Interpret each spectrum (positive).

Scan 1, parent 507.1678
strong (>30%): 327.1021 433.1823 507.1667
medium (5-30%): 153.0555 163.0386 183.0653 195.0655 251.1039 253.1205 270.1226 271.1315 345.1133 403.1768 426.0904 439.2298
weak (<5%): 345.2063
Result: Unknown. RT = 3.6 min

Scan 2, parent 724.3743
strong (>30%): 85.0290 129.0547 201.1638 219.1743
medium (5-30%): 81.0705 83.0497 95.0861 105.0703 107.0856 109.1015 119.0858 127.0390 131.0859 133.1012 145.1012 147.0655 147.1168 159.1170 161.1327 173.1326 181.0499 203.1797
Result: C33H58NO16+; most likely C33H54O16 as [M+NH4]+. No structure assigned. RT = 3.6 min.
Peak formulas, by exact mass: 81.0705 C6H9+; 83.0497 C5H7O+; 85.0290 C4H5O2+; 95.0861 C7H11+; 105.0703 C8H9+; 107.0856 C8H11+; 109.1015 C8H13+; 119.0858 C9H11+; 127.0390 C6H7O3+; 129.0547 C6H9O3+; 131.0859 C10H11+; 133.1012 C10H13+; 145.1012 C11H13+; 147.0655 C6H11O4+; 147.1168 C11H15+; 159.1170 C12H15+; 161.1327 C12H17+; 173.1326 C13H17+; 181.0499 C9H9O4+; 201.1638 C15H21+; 203.1797 C15H23+; 219.1743 C15H23O+
Possible structures for C33H54O16 [M+NH4]+ (probability): CC(C=CC1=C(C)CC(OC2OC(CO)C(O)C(O)C2O)CC1(C)C)=CCOC1OC(COC2OC(C)C(O)C(O)C2O)C(O)C(O)C1O (14%); something else (86%)

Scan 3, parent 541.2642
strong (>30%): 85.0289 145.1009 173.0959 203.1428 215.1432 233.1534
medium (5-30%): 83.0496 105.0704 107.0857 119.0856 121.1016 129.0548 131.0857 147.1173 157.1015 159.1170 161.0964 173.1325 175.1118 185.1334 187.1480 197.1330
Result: C27H41O11+ fits the precursor and fragments; [M+H]+ of C27H40O11. Structure not assigned. RT = 3.6 min.
Peak formulas, by exact mass: 83.0496 C5H7O+; 85.0289 C4H5O2+; 105.0704 C8H9+; 107.0857 C8H11+; 119.0856 C9H11+; 121.1016 C9H13+; 129.0548 C6H9O3+; 131.0857 C10H11+; 145.1009 C11H13+; 147.1173 C11H15+; 157.1015 C12H13+; 159.1170 C12H15+; 161.0964 C11H13O+; 173.0959 C12H13O+; 173.1325 C13H17+; 175.1118 C12H15O+; 185.1334 C14H17+; 187.1480 C14H19+; 197.1330 C15H17+; 203.1428 C14H19O+; 215.1432 C15H19O+; 233.1534 C15H21O2+

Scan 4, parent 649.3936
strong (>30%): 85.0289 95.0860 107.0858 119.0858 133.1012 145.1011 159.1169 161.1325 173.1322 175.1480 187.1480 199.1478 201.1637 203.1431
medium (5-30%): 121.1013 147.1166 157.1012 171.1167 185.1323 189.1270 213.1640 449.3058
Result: C36H57O10+; most likely C36H56O10 as [M+H]+. No structure assigned. RT = 3.7 min.
Peak formulas, by exact mass: 85.0289 C4H5O2+; 95.0860 C7H11+; 107.0858 C8H11+; 119.0858 C9H11+; 121.1013 C9H13+; 133.1012 C10H13+; 145.1011 C11H13+; 147.1166 C11H15+; 157.1012 C12H13+; 159.1169 C12H15+; 161.1325 C12H17+; 171.1167 C13H15+; 173.1322 C13H17+; 175.1480 C13H19+; 185.1323 C14H17+; 187.1480 C14H19+; 189.1270 C13H17O+; 199.1478 C15H19+; 201.1637 C15H21+; 203.1431 C14H19O+; 213.1640 C16H21+

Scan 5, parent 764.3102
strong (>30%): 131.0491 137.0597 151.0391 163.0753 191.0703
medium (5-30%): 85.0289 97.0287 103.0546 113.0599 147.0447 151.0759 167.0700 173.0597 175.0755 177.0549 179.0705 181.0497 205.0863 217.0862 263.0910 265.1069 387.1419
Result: C37H50NO16+; most likely C37H46O16 as [M+NH4]+. No structure assigned. RT = 3.8 min.
Peak formulas, by exact mass: 85.0289 C4H5O2+; 97.0287 C5H5O2+; 103.0546 C8H7+; 113.0599 C6H9O2+; 131.0491 C9H7O+; 137.0597 C8H9O2+; 147.0447 C9H7O2+; 151.0391 C8H7O3+; 151.0759 C9H11O2+; 163.0753 C10H11O2+; 167.0700 C9H11O3+; 173.0597 C11H9O2+; 175.0755 C11H11O2+; 177.0549 C10H9O3+; 179.0705 C10H11O3+; 181.0497 C9H9O4+; 191.0703 C11H11O3+; 205.0863 C12H13O3+; 217.0862 C13H13O3+; 263.0910 C14H15O5+; 265.1069 C14H17O5+

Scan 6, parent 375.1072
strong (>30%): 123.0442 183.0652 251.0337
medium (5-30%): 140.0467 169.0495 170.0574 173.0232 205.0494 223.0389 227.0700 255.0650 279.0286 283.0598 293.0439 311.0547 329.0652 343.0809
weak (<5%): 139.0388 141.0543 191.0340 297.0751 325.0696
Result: C19H19O8+; most likely C19H18O8 as [M+H]+. No structure assigned. RT = 3.8 min.
Peak formulas, by exact mass: 123.0442 C7H7O2+; 139.0388 C7H7O3+; 169.0495 C8H9O4+; 170.0574 C8H10O4+•; 183.0652 C9H11O4+; 191.0340 C10H7O4+; 205.0494 C11H9O4+; 227.0700 C14H11O3+; 255.0650 C15H11O4+; 283.0598 C16H11O5+ (C3H8O3 lost); 311.0547 C17H11O6+ (C2H8O2 lost); 329.0652 C17H13O7+ (C2H6O lost); 343.0809 C18H15O7+ (CH4O lost)

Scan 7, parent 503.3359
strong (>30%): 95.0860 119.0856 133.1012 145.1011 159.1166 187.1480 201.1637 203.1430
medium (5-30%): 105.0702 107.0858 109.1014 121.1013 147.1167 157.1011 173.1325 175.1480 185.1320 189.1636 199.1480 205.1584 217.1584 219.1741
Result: C30H47O6+; most likely C30H46O6 as [M+H]+. No structure assigned. RT = 3.8 min.
Peak formulas, by exact mass: 95.0860 C7H11+; 105.0702 C8H9+; 107.0858 C8H11+; 109.1014 C8H13+; 119.0856 C9H11+; 121.1013 C9H13+; 133.1012 C10H13+; 145.1011 C11H13+; 147.1167 C11H15+; 157.1011 C12H13+; 159.1166 C12H15+; 173.1325 C13H17+; 175.1480 C13H19+; 185.1320 C14H17+; 187.1480 C14H19+; 189.1636 C14H21+; 199.1480 C15H19+; 201.1637 C15H21+; 203.1430 C14H19O+; 205.1584 C14H21O+; 217.1584 C15H21O+; 219.1741 C15H23O+

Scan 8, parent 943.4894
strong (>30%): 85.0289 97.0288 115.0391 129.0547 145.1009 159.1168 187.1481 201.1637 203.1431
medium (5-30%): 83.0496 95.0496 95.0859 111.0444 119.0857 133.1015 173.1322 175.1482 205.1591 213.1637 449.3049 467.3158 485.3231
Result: The ion is C47H75O19+. RT = 3.8 min.
Peak formulas, by exact mass: 83.0496 C5H7O+; 85.0289 C4H5O2+; 95.0496 C6H7O+; 95.0859 C7H11+; 97.0288 C5H5O2+; 111.0444 C6H7O2+; 115.0391 C5H7O3+; 119.0857 C9H11+; 129.0547 C6H9O3+; 133.1015 C10H13+; 145.1009 C11H13+; 159.1168 C12H15+; 173.1322 C13H17+; 175.1482 C13H19+; 187.1481 C14H19+; 201.1637 C15H21+; 203.1431 C14H19O+; 205.1591 C14H21O+; 213.1637 C16H21+; 449.3049 C30H41O3+; 467.3158 C30H43O4+

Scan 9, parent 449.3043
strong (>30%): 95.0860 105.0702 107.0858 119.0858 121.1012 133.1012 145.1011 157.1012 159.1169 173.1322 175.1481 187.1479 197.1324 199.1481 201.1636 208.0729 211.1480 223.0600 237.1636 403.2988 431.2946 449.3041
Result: The ion is C30H41O3+. RT = 3.9 min.
Peak formulas, by exact mass: 95.0860 C7H11+; 105.0702 C8H9+; 107.0858 C8H11+; 119.0858 C9H11+; 121.1012 C9H13+; 133.1012 C10H13+; 145.1011 C11H13+; 157.1012 C12H13+; 159.1169 C12H15+; 173.1322 C13H17+; 175.1481 C13H19+; 187.1479 C14H19+; 197.1324 C15H17+; 199.1481 C15H19+; 201.1636 C15H21+; 211.1480 C16H19+; 237.1636 C18H21+; 431.2946 C30H39O2+ (H2O lost); 449.3041 precursor

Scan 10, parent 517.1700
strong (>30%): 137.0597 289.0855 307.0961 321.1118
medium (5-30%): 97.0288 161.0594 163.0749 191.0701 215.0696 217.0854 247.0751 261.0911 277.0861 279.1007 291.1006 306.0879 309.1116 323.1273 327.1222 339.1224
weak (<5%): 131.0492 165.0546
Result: The ion is C26H29O11+. RT = 3.9 min.
Peak formulas, by exact mass: 97.0288 C5H5O2+; 131.0492 C9H7O+; 137.0597 C8H9O2+; 161.0594 C10H9O2+; 163.0749 C10H11O2+; 165.0546 C9H9O3+; 191.0701 C11H11O3+; 217.0854 C13H13O3+; 247.0751 C17H11O2+; 261.0911 C18H13O2+; 277.0861 C18H13O3+; 289.0855 C19H13O3+; 307.0961 C19H15O4+; 321.1118 C20H17O4+; 323.1273 C20H19O4+; 327.1222 C19H19O5+; 339.1224 C20H19O5+

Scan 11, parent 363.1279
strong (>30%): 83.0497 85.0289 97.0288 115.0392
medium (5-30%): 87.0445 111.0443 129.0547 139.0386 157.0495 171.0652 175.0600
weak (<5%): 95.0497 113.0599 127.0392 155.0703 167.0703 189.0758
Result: Tentative composition C15H23O10+. RT = 4.0 min.
Peak formulas, by exact mass: 83.0497 C5H7O+; 85.0289 C4H5O2+; 87.0445 C4H7O2+; 97.0288 C5H5O2+; 111.0443 C6H7O2+; 115.0392 C5H7O3+; 129.0547 C6H9O3+; 139.0386 C7H7O3+; 157.0495 C7H9O4+; 171.0652 C8H11O4+; 175.0600 C7H11O5+; 189.0758 C8H13O5+

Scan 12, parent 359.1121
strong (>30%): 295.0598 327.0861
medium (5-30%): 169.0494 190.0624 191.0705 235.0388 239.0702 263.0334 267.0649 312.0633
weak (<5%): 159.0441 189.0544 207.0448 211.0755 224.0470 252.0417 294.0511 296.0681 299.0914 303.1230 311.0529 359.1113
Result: C19H19O7+; most likely C19H18O7 as [M+H]+. No structure assigned. RT = 4.1 min.
Peak formulas, by exact mass: 159.0441 C10H7O2+; 169.0494 C8H9O4+; 191.0705 C11H11O3+; 239.0702 C15H11O3+; 267.0649 C16H11O4+ (C3H8O3 lost); 295.0598 C17H11O5+ (C2H8O2 lost); 299.0914 C17H15O5+ (C2H4O2 lost); 327.0861 C18H15O6+ (CH4O lost); 359.1113 precursor

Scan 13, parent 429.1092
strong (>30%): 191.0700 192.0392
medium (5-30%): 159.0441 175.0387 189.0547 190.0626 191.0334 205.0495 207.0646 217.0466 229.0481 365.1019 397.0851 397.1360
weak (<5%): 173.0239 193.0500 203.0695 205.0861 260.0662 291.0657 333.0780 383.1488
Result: No annotation. RT = 4.1 min

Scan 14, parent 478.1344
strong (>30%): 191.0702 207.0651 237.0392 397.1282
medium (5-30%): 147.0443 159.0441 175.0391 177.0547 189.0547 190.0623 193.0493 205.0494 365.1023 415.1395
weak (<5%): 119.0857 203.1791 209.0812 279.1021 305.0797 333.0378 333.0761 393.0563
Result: The ion is C22H24NO11+. RT = 4.2 min.
Peak formulas, by exact mass: 147.0443 C9H7O2+; 159.0441 C10H7O2+; 175.0391 C10H7O3+; 177.0547 C10H9O3+; 189.0547 C11H9O3+; 191.0702 C11H11O3+; 193.0493 C10H9O4+; 205.0494 C11H9O4+; 207.0651 C11H11O4+; 209.0812 C11H13O4+; 237.0392 C11H9O6+; 365.1023 C21H17O6+

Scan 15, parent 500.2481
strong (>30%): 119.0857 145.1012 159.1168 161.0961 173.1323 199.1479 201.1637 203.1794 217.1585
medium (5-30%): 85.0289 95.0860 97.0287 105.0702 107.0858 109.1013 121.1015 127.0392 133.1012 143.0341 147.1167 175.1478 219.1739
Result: C24H38NO10+; most likely C24H34O10 as [M+NH4]+. No structure assigned. RT = 4.4 min.
Peak formulas, by exact mass: 85.0289 C4H5O2+; 95.0860 C7H11+; 97.0287 C5H5O2+; 105.0702 C8H9+; 107.0858 C8H11+; 109.1013 C8H13+; 119.0857 C9H11+; 121.1015 C9H13+; 127.0392 C6H7O3+; 133.1012 C10H13+; 143.0341 C6H7O4+; 145.1012 C11H13+; 147.1167 C11H15+; 159.1168 C12H15+; 161.0961 C11H13O+; 173.1323 C13H17+; 175.1478 C13H19+; 199.1479 C15H19+; 201.1637 C15H21+; 203.1794 C15H23+; 217.1585 C15H21O+; 219.1739 C15H23O+

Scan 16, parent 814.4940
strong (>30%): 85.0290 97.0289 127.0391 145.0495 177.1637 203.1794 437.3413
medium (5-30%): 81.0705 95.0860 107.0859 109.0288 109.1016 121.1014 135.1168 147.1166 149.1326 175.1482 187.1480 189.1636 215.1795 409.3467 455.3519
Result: C42H72NO14+; most likely C42H68O14 as [M+NH4]+. No structure assigned. Class: Prenol lipids. RT = 4.6 min.
Peak formulas, by exact mass: 81.0705 C6H9+; 85.0290 C4H5O2+; 95.0860 C7H11+; 97.0289 C5H5O2+; 107.0859 C8H11+; 109.0288 C6H5O2+; 109.1016 C8H13+; 121.1014 C9H13+; 127.0391 C6H7O3+; 135.1168 C10H15+; 145.0495 C6H9O4+; 147.1166 C11H15+; 149.1326 C11H17+; 175.1482 C13H19+; 177.1637 C13H21+; 187.1480 C14H19+; 189.1636 C14H21+; 203.1794 C15H23+; 215.1795 C16H23+; 409.3467 C29H45O+; 437.3413 C30H45O2+; 455.3519 C30H47O3+
Possible structures for C42H68O14 [M+NH4]+ (probability): CC1(C)CCC2(C(=O)OC3OC(CO)C(OC4OC(CO)C(O)C(O)C4O)C(O)C3O)C(O)CC3(C)C(=CCC4C5(C)CCC(O)C(C)(C)C5CCC43C)C2C1 (6%); CC1(C)CCC2(C(=O)O)CCC3(C)C(=CCC4C5(C)CCC(OC6OC(CO)C(O)C(O)C6OC6OC(CO)C(O)C(O)C6O)C(C)(CO)C5CCC43C)C2C1 (5%); something else (89%)

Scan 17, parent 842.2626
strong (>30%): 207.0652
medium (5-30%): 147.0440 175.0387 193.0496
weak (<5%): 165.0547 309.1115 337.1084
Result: No annotation. RT = 4.7 min

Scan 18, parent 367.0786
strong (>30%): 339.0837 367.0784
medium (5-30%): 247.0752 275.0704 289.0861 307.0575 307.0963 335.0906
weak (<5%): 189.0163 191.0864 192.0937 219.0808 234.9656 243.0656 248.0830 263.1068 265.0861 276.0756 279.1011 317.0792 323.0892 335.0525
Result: C18H16NaO7+; most likely C18H16O7 as [M+Na]+. No structure assigned. RT = 4.9 min.
Peak formulas, by exact mass: 189.0163 C8H6NaO4+; 219.0808 C16H11O+; 243.0656 C14H11O4+; 247.0752 C17H11O2+; 265.0861 C17H13O3+; 275.0704 C18H11O3+ (H5NaO4 lost); 307.0575 C16H12NaO5+ (C2H4O2 lost); 323.0892 C17H16NaO5+ (CO2 lost); 335.0525 C17H12NaO6+ (CH4O lost); 339.0837 C17H16NaO6+ (CO lost); 367.0784 precursor

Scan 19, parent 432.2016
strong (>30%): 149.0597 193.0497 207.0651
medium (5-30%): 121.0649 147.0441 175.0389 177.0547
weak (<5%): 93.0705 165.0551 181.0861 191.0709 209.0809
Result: The ion is C23H30NO7+. RT = 5.0 min.
Peak formulas, by exact mass: 93.0705 C7H9+; 121.0649 C8H9O+; 147.0441 C9H7O2+; 149.0597 C9H9O2+; 175.0389 C10H7O3+; 177.0547 C10H9O3+; 181.0861 C10H13O3+; 191.0709 C11H11O3+; 193.0497 C10H9O4+; 207.0651 C11H11O4+

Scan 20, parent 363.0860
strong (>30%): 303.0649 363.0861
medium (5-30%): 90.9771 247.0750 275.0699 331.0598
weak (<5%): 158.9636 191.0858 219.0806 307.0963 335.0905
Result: Tentative composition C21H15O6+. RT = 5.1 min.
Peak formulas, by exact mass: 219.0806 C16H11O+; 247.0750 C17H11O2+; 275.0699 C18H11O3+ (C3H4O3 lost); 303.0649 C19H11O4+ (C2H4O2 lost); 331.0598 C20H11O5+ (CH4O lost); 363.0861 precursor

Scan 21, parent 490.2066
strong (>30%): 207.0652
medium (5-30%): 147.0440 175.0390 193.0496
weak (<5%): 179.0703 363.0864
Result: Tentative composition C25H32NO9+. RT = 5.1 min.
Peak formulas, by exact mass: 147.0440 C9H7O2+; 175.0390 C10H7O3+; 193.0496 C10H9O4+; 207.0652 C11H11O4+

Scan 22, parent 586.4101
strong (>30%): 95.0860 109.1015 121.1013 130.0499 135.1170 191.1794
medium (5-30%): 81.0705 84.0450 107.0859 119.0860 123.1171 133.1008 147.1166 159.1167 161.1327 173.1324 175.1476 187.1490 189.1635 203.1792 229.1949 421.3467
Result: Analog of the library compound (C=C(C)C1CCC2(C(=O)OCC(N)(CO)CO)CCC3(C)C(CCC4C5(C)CCC(OC(C)=O)C(C)(C)C5CCC43C)C12); mass difference -16.0313, -CH4. Likely C35H55NO6, observed as [M+H]+. The formula is firmer than the structure. RT = 5.3 min.
Peak formulas, by exact mass: 81.0705 C6H9+; 95.0860 C7H11+; 107.0859 C8H11+; 109.1015 C8H13+; 119.0860 C9H11+; 121.1013 C9H13+; 123.1171 C9H15+; 133.1008 C10H13+; 135.1170 C10H15+; 147.1166 C11H15+; 159.1167 C12H15+; 161.1327 C12H17+; 173.1324 C13H17+; 175.1476 C13H19+; 187.1490 C14H19+; 189.1635 C14H21+; 191.1794 C14H23+; 203.1792 C15H23+; 229.1949 C17H25+

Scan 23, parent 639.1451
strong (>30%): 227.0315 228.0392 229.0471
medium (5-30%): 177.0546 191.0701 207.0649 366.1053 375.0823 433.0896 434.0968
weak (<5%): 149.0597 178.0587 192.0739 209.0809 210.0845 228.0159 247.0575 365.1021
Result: Unassigned. RT = 5.5 min

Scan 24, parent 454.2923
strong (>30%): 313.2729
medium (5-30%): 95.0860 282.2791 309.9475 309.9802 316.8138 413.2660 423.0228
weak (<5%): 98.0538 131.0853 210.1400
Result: Lipid: LPE 16:0 (C21H44NO7P, [M+H]+). RT = 5.8 min.
Peak formulas, by exact mass: 95.0860 C7H11+; 131.0853 C10H11+; 282.2791 C18H36NO+; 413.2660 C19H42O7P+ (C2H3N lost)

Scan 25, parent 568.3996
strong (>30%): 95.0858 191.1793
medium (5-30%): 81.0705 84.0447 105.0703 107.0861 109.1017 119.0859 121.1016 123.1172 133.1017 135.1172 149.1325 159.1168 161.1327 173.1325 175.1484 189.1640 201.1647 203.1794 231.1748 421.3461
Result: The ion is C35H54NO5+. RT = 6.3 min.
Peak formulas, by exact mass: 81.0705 C6H9+; 84.0447 C4H6NO+; 95.0858 C7H11+; 105.0703 C8H9+; 107.0861 C8H11+; 109.1017 C8H13+; 119.0859 C9H11+; 121.1016 C9H13+; 123.1172 C9H15+; 133.1017 C10H13+; 135.1172 C10H15+; 149.1325 C11H17+; 159.1168 C12H15+; 161.1327 C12H17+; 173.1325 C13H17+; 175.1484 C13H19+; 189.1640 C14H21+; 191.1793 C14H23+; 201.1647 C15H21+; 203.1794 C15H23+; 231.1748 C16H23O+; 421.3461 C30H45O+
Possible structures for C35H55NO6 [M+H-H2O]+ (probability): CC1CCC2(C(=O)NC(CCC(=O)O)C(=O)O)CCC3(C)C(=CCC4C5(C)CCC(O)C(C)(C)C5CCC43C)C2C1C (10%); C=C(C)C1CCC2(C(=O)NC(CCC(=O)O)C(=O)O)CCC3(C)C(CCC4C5(C)CCC(O)C(C)(C)C5CCC43C)C12 (8%); CC1(C)CCC2(C(=O)NC(CCC(=O)O)C(=O)O)CCC3(C)C(=CCC4C5(C)CCC(O)C(C)(C)C5CCC43C)C2C1 (6%); something else (76%)

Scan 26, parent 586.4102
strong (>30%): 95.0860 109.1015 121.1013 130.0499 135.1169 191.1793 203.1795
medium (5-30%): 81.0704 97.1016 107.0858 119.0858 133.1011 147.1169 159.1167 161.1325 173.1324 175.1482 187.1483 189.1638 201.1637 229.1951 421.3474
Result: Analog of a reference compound (C=C(C)C1CCC2(C(=O)OCC(N)(CO)CO)CCC3(C)C(CCC4C5(C)CCC(OC(C)=O)C(C)(C)C5CCC43C)C12); mass difference -16.0313, -CH4. Formula C35H55NO6, [M+H]+. Treat the relationship as a lead only. RT = 6.3 min.
Peak formulas, by exact mass: 81.0704 C6H9+; 95.0860 C7H11+; 97.1016 C7H13+; 107.0858 C8H11+; 109.1015 C8H13+; 119.0858 C9H11+; 121.1013 C9H13+; 133.1011 C10H13+; 135.1169 C10H15+; 147.1169 C11H15+; 159.1167 C12H15+; 161.1325 C12H17+; 173.1324 C13H17+; 175.1482 C13H19+; 187.1483 C14H19+; 189.1638 C14H21+; 191.1793 C14H23+; 201.1637 C15H21+; 203.1795 C15H23+; 229.1951 C17H25+

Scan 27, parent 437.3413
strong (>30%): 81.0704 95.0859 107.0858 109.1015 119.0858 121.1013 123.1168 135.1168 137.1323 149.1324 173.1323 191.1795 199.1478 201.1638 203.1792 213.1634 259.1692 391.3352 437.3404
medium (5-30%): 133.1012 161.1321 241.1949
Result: The ion is C30H45O2+. RT = 6.4 min.
Peak formulas, by exact mass: 81.0704 C6H9+; 95.0859 C7H11+; 107.0858 C8H11+; 109.1015 C8H13+; 119.0858 C9H11+; 121.1013 C9H13+; 123.1168 C9H15+; 133.1012 C10H13+; 135.1168 C10H15+; 137.1323 C10H17+; 149.1324 C11H17+; 161.1321 C12H17+; 173.1323 C13H17+; 191.1795 C14H23+; 199.1478 C15H19+; 201.1638 C15H21+; 203.1792 C15H23+; 213.1634 C16H21+; 241.1949 C18H25+; 259.1692 C17H23O2+; 437.3404 precursor

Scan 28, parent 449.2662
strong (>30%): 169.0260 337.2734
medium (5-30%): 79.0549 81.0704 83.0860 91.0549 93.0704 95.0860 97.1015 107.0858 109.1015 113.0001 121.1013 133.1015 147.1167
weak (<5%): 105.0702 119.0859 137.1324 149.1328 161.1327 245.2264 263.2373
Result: C22H42O7P+; most likely C22H41O7P as [M+H]+. No structure assigned. RT = 7.2 min.
Peak formulas, by exact mass: 79.0549 C6H7+; 81.0704 C6H9+; 83.0860 C6H11+; 91.0549 C7H7+; 93.0704 C7H9+; 95.0860 C7H11+; 97.1015 C7H13+; 107.0858 C8H11+; 109.1015 C8H13+; 113.0001 CH6O4P+; 119.0859 C9H11+; 121.1013 C9H13+; 133.1015 C10H13+; 147.1167 C11H15+; 169.0260 C4H10O5P+; 263.2373 C18H31O+; 337.2734 C21H37O3+
Possible structures for C22H41O7P [M+H]+ (probability): CCCCCC=CCC=CCCCCCCCC(=O)OCC(O)COP(=O)(O)OC (44%); CCCCCC=CCC=CCCCCCCCC(=O)OC(CO)COP(=O)(O)OC (in silico) (5%); something else (51%)

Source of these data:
Source: Stachytarpheta cayennensis
Acquired on: Q Exactive
Preparation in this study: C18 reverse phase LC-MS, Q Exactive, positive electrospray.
This injection: latitude and longitude as deposited: 21.63 N, 158.04 W; material: plant; extract: methanol-water (4:1); method: C18 reverse phase, positive mode, Q Exactive
Project: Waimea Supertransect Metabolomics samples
